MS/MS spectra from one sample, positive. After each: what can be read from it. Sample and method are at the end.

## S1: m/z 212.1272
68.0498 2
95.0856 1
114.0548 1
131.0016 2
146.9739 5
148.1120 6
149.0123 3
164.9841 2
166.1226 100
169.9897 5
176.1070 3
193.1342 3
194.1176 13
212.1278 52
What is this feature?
Ion formula C11H18NO3+; adduct and structure open. Class: Carboxylic acids and derivatives. (p = 0.99). RT = 2.5 min.
Peak assignments: 212.1278 C11H18NO3+ (precursor); 194.1176 C11H16NO2+; 166.1226 C10H16NO+; 148.1120 C10H14N+

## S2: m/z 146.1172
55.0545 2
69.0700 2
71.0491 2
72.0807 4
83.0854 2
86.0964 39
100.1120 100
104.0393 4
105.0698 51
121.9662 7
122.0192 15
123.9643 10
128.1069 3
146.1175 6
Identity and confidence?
Ion formula C7H16NO2+; adduct and structure open. (p = 1.00). RT = 2.6 min.
Peak assignments: 146.1175 C7H16NO2+ (precursor); 100.1120 C6H14N+; 86.0964 C5H12N+

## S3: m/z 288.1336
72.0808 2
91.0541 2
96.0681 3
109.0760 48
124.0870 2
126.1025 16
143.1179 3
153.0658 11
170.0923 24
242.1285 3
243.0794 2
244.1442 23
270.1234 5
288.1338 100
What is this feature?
Ion formula C15H18N3O3+; adduct and structure open. Class: Carboxylic acids and derivatives. (p = 1.00). RT = 2.6 min.
Peak assignments: 288.1338 C15H18N3O3+ (precursor); 270.1234 C15H16N3O2+; 244.1442 C14H18N3O+; 242.1285 C14H16N3O+; 170.0923 C7H12N3O2+; 153.0658 C7H9N2O2+; 126.1025 C6H12N3+; 109.0760 C6H9N2+

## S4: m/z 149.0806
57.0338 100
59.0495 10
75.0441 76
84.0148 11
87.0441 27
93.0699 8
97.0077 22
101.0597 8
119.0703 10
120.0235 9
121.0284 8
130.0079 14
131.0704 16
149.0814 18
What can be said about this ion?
Ion formula C6H13O4+; adduct and structure open. (p = 0.99). RT = 2.6 min.
Peak assignments: 149.0814 C6H13O4+ (precursor); 131.0704 C6H11O3+; 119.0703 C5H11O3+; 101.0597 C5H9O2+; 87.0441 C4H7O2+; 75.0441 C3H7O2+; 59.0495 C3H7O+; 57.0338 C3H5O+

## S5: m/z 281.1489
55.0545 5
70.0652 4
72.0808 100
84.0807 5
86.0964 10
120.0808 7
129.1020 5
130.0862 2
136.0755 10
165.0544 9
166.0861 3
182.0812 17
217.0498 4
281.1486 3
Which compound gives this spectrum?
Val-Tyr, C14H20N2O4, [M+H]+, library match (level 2). SMILES CC(C)C(N)C(=O)NC(Cc1ccc(O)cc1)C(=O)O. Class: Organic acids and derivatives / Carboxylic acids and derivatives. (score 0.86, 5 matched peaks). RT = 2.7 min.
Peak assignments: 281.1486 C14H21N2O4+ (precursor); 182.0812 C9H12NO3+ (*NC(Cc1ccc(O)cc1)C(=O)O); 165.0544 C9H9O3+ (*C(Cc1ccc(O)cc1)C(=O)O); 136.0755 C8H10NO+ tyrosine immonium; 72.0808 C4H10N+ valine immonium; 55.0545 C4H7+

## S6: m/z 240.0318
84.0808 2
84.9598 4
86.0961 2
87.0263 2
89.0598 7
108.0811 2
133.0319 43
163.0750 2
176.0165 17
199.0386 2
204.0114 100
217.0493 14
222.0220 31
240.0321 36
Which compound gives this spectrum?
Formula C10H9NO4S ([M+H]+), rings plus double bonds: 7. No structure assigned. RT = 2.9 min.
Peak assignments: 240.0321 C10H10NO4S+ (precursor); 222.0220 C10H8NO3S+; 204.0114 C10H6NO2S+; 176.0165 C9H6NOS+

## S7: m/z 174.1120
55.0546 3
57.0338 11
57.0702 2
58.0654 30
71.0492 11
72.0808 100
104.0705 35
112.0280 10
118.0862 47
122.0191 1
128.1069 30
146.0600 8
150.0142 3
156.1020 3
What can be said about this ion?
C8H16NO3+; most likely C8H15NO3 as [M+H]+. No structure assigned. Class: Carboxylic acids and derivatives. (p = 0.98). RT = 3.2 min.
Peak assignments: 128.1069 C7H14NO+; 118.0862 C5H12NO2+; 104.0705 C4H10NO2+; 72.0808 C4H10N+; 71.0492 C4H7O+; 58.0654 C3H8N+; 57.0338 C3H5O+

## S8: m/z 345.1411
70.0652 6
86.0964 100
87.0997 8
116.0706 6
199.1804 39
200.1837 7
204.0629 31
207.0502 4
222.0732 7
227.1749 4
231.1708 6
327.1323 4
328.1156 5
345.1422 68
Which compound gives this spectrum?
Ion formula C16H22N2NaO5+; adduct and structure open. This ion alone may not settle the call. (p = 0.93). RT = 3.3 min.
Peak assignments: 345.1422 C16H22N2NaO5+ (precursor); 328.1156 C16H19NNaO5+; 222.0732 C9H13NNaO4+; 204.0629 C9H11NNaO3+; 116.0706 C5H10NO2+; 86.0964 C5H12N+; 70.0652 C4H8N+

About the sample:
Organism: Panthera tigris
MS platform: Q Exactive
Preparation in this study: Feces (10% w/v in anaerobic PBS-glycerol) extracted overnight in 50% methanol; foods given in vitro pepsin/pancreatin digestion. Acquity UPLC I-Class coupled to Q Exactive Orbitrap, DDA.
Sample: extract: 50% methanol; method: LC-MS/MS, Q Exactive, DDA; material: feces
Dataset: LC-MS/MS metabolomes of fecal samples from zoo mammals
Keywords: Feces
